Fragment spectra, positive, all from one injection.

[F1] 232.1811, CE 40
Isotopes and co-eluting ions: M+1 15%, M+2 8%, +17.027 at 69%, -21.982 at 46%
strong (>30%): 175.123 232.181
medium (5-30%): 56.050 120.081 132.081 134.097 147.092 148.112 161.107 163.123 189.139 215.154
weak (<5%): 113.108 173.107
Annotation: Composition C14H22N3+; not identified further. Another ion of the same compound would help confirm this. Estimated probability 0.97. RT = 1141 s.
Fragment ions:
  232.181 C14H22N3+ precursor
  189.139 C12H17N2+
  175.123 C11H15N2+
  173.107 C11H13N2+
  163.123 C10H15N2+
  161.107 C10H13N2+
  148.112 C10H14N+
  147.092 C9H11N2+
  132.081 C9H10N+
  120.081 C8H10N+
  113.108 C6H13N2+
  56.050 C3H6N+

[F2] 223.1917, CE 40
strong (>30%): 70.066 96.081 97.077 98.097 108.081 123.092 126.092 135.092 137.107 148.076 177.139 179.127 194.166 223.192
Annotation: Composition C12H23N4+; not identified further. Another ion of the same compound would help confirm this. Estimated probability 0.95. RT = 1141 s.
Fragment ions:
  223.192 C12H23N4+ precursor
  194.166 C11H20N3+
  177.139 C11H17N2+
  137.107 C8H13N2+
  123.092 C7H11N2+
  108.081 C7H10N+
  98.097 C6H12N+
  97.077 C5H9N2+
  96.081 C6H10N+
  70.066 C4H8N+

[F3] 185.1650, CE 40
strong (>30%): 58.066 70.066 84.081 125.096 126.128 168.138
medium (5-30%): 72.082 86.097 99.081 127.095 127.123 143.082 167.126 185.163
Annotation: Composition C10H21N2O+; not identified further. Estimated probability 0.92. RT = 1142 s.
Fragment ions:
  168.138 C10H18NO+
  127.123 C7H15N2+
  126.128 C8H16N+
  125.096 C8H13O+
  99.081 C6H11O+
  86.097 C5H12N+
  84.081 C5H10N+
  72.082 C4H10N+
  70.066 C4H8N+
  58.066 C3H8N+

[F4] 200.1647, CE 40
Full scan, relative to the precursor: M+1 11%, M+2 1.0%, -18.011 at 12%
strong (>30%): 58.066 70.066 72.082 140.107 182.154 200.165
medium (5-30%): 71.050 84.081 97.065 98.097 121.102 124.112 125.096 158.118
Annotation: Composition C11H22NO2+; not identified further. Estimated probability 0.93. RT = 1142 s.
Fragment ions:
  200.165 C11H22NO2+ precursor
  182.154 C11H20NO+
  158.118 C8H16NO2+
  140.107 C8H14NO+
  125.096 C8H13O+
  124.112 C8H14N+
  121.102 C9H13+
  98.097 C6H12N+
  97.065 C6H9O+
  84.081 C5H10N+
  72.082 C4H10N+
  71.050 C4H7O+
  70.066 C4H8N+
  58.066 C3H8N+

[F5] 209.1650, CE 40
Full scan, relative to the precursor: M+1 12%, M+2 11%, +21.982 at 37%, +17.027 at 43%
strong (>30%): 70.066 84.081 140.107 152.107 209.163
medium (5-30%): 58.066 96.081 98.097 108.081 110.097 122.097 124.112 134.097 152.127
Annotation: Unknown. RT = 1142 s

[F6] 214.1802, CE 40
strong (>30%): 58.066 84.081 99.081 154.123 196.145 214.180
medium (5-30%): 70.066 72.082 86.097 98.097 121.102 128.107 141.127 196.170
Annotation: Composition C12H24NO2+; not identified further. Estimated probability 0.99. RT = 1143 s.
Fragment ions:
  214.180 C12H24NO2+ precursor
  196.170 C12H22NO+
  154.123 C9H16NO+
  141.127 C9H17O+
  128.107 C7H14NO+
  121.102 C9H13+
  99.081 C6H11O+
  98.097 C6H12N+
  86.097 C5H12N+
  84.081 C5H10N+
  72.082 C4H10N+
  70.066 C4H8N+
  58.066 C3H8N+

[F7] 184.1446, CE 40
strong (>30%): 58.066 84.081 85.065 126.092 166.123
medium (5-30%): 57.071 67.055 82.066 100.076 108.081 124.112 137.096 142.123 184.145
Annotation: Composition C9H18N3O+; not identified further. Another ion of the same compound would help confirm this. Estimated probability 0.92. RT = 1143 s.
Fragment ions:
  184.145 C9H18N3O+ precursor
  142.123 C8H16NO+
  126.092 C7H12NO+
  124.112 C8H14N+
  108.081 C7H10N+
  100.076 C5H10NO+
  85.065 C5H9O+
  84.081 C5H10N+
  82.066 C5H8N+
  67.055 C5H7+
  58.066 C3H8N+
  57.071 C4H9+

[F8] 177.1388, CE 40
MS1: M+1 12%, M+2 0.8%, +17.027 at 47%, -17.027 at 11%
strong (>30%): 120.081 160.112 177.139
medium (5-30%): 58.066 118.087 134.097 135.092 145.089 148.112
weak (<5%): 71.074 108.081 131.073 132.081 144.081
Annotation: Composition C11H17N2+; not identified further. Estimated probability 1.00. RT = 1144 s.
Fragment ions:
  177.139 C11H17N2+ precursor
  160.112 C11H14N+
  148.112 C10H14N+
  120.081 C8H10N+
  58.066 C3H8N+

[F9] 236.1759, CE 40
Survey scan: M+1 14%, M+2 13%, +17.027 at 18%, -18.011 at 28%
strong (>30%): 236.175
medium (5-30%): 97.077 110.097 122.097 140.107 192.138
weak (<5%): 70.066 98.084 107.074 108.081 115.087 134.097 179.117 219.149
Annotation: No annotation. RT = 1144 s

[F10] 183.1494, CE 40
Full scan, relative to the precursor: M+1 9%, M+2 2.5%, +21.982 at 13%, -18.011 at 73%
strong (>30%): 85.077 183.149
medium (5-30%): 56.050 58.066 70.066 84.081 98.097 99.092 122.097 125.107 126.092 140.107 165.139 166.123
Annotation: Composition C10H19N2O+; not identified further. Estimated probability 0.95. RT = 1144 s.
Fragment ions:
  183.149 C10H19N2O+ precursor
  166.123 C10H16NO+
  165.139 C10H17N2+
  140.107 C8H14NO+
  126.092 C7H12NO+
  125.107 C7H13N2+
  99.092 C5H11N2+
  98.097 C6H12N+
  85.077 C4H9N2+
  84.081 C5H10N+
  70.066 C4H8N+
  58.066 C3H8N+
  56.050 C3H6N+

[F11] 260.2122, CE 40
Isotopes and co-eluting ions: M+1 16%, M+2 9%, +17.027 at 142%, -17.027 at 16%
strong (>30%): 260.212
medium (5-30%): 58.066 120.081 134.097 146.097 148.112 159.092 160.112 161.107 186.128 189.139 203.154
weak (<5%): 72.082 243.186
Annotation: Composition C16H26N3+; not identified further. Another ion of the same compound would help confirm this. Estimated probability 0.94. RT = 1144 s.
Fragment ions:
  260.212 C16H26N3+ precursor
  243.186 C16H23N2+
  203.154 C13H19N2+
  189.139 C12H17N2+
  186.128 C13H16N+
  161.107 C10H13N2+
  160.112 C11H14N+
  159.092 C10H11N2+
  148.112 C10H14N+
  146.097 C10H12N+
  120.081 C8H10N+
  72.082 C4H10N+
  58.066 C3H8N+

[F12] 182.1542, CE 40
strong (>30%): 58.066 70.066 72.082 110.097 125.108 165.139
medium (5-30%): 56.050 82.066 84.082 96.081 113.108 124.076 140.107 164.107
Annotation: Composition C11H20NO+; not identified further. Estimated probability 0.91. RT = 1145 s.
Fragment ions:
  140.107 C8H14NO+
  124.076 C7H10NO+
  110.097 C7H12N+
  96.081 C6H10N+
  84.082 C5H10N+
  82.066 C5H8N+
  72.082 C4H10N+
  70.066 C4H8N+
  58.066 C3H8N+
  56.050 C3H6N+

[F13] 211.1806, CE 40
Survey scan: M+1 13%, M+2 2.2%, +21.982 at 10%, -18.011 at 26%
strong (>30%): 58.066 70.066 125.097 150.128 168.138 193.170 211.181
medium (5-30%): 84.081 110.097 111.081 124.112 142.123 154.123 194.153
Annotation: Likely formula C12H22N2O ([M+H]+, ion C12H23N2O+). Estimated probability 0.74. RT = 1146 s.
Fragment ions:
  211.181 C12H23N2O+ precursor
  193.170 C12H21N2+
  168.138 C10H18NO+
  154.123 C9H16NO+
  150.128 C10H16N+
  142.123 C8H16NO+
  125.097 C8H13O+
  124.112 C8H14N+
  111.081 C7H11O+
  110.097 C7H12N+
  84.081 C5H10N+
  70.066 C4H8N+
  58.066 C3H8N+

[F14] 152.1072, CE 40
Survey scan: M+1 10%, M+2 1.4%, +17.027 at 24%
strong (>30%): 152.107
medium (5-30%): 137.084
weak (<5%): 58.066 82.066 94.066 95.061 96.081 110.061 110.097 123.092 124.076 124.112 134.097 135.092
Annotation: Composition C9H14NO+; not identified further. Estimated probability 1.00. RT = 1146 s.
Fragment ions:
  152.107 C9H14NO+ precursor
  137.084 C8H11NO+•
  124.112 C8H14N+
  124.076 C7H10NO+
  110.097 C7H12N+
  110.061 C6H8NO+
  96.081 C6H10N+
  94.066 C6H8N+
  82.066 C5H8N+
  58.066 C3H8N+

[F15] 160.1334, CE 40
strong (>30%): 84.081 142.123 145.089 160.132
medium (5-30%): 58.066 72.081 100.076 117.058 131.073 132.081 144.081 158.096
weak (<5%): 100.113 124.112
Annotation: Composition C8H18NO2+; not identified further. Estimated probability 1.00. RT = 1147 s.
Fragment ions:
  160.132 C8H18NO2+ precursor
  142.123 C8H16NO+
  124.112 C8H14N+
  100.113 C6H14N+
  100.076 C5H10NO+
  84.081 C5H10N+
  72.081 C4H10N+
  58.066 C3H8N+

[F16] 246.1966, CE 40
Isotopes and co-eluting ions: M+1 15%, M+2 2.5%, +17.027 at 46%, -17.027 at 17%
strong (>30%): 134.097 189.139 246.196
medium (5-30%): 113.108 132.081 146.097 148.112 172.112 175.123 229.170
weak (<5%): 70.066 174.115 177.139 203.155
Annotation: Best ion formula, uncertain: C15H24N3+. Estimated probability 0.78. RT = 1147 s.
Fragment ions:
  246.196 C15H24N3+ precursor
  203.155 C13H19N2+
  189.139 C12H17N2+
  175.123 C11H15N2+
  172.112 C12H14N+
  148.112 C10H14N+
  146.097 C10H12N+
  132.081 C9H10N+
  113.108 C6H13N2+
  70.066 C4H8N+

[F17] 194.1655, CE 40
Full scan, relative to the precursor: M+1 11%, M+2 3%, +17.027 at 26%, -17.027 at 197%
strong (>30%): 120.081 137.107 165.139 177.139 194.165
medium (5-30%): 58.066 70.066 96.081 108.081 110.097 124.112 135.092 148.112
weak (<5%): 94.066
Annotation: Composition C11H20N3+; not identified further. Estimated probability 0.99. RT = 1147 s.
Fragment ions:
  194.165 C11H20N3+ precursor
  177.139 C11H17N2+
  165.139 C10H17N2+
  148.112 C10H14N+
  137.107 C8H13N2+
  124.112 C8H14N+
  120.081 C8H10N+
  110.097 C7H12N+
  108.081 C7H10N+
  96.081 C6H10N+
  94.066 C6H8N+
  70.066 C4H8N+
  58.066 C3H8N+

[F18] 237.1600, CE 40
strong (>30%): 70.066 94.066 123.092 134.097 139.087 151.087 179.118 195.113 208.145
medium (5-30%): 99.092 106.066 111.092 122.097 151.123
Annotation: Composition C13H21N2O2+; not identified further. Another ion of the same compound would help confirm this. Estimated probability 0.95. RT = 1147 s.
Fragment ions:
  195.113 C10H15N2O2+
  179.118 C10H15N2O+
  151.123 C9H15N2+
  151.087 C8H11N2O+
  139.087 C7H11N2O+
  123.092 C7H11N2+
  111.092 C6H11N2+
  106.066 C7H8N+
  99.092 C5H11N2+
  94.066 C6H8N+
  70.066 C4H8N+

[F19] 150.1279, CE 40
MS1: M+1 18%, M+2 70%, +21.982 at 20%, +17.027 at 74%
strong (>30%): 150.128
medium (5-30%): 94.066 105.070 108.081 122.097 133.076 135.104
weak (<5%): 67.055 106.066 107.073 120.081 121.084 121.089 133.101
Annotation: Composition C10H16N+; not identified further. Estimated probability 1.00. RT = 1148 s.
Fragment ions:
  150.128 C10H16N+ precursor
  133.101 C10H13+
  121.089 C8H11N+•
  120.081 C8H10N+
  108.081 C7H10N+
  107.073 C7H9N+•
  106.066 C7H8N+
  105.070 C8H9+
  94.066 C6H8N+
  67.055 C5H7+

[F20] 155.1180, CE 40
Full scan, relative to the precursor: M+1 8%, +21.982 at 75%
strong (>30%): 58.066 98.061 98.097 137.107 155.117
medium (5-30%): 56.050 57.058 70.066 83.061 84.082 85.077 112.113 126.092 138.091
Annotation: Unknown. RT = 1148 s

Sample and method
Organism: Mus musculus
Mass spectrometer: Thermo Q Exactive Plus Orbitrap
Material: heart
Genotype: Fgf21 floxed control (wild type)
Time: 8 weeks post-surgery
Method: positive ion mode, reversed phase C18
Treatment: sham surgery (control)
Sample metadata: sample source: Heart
Project: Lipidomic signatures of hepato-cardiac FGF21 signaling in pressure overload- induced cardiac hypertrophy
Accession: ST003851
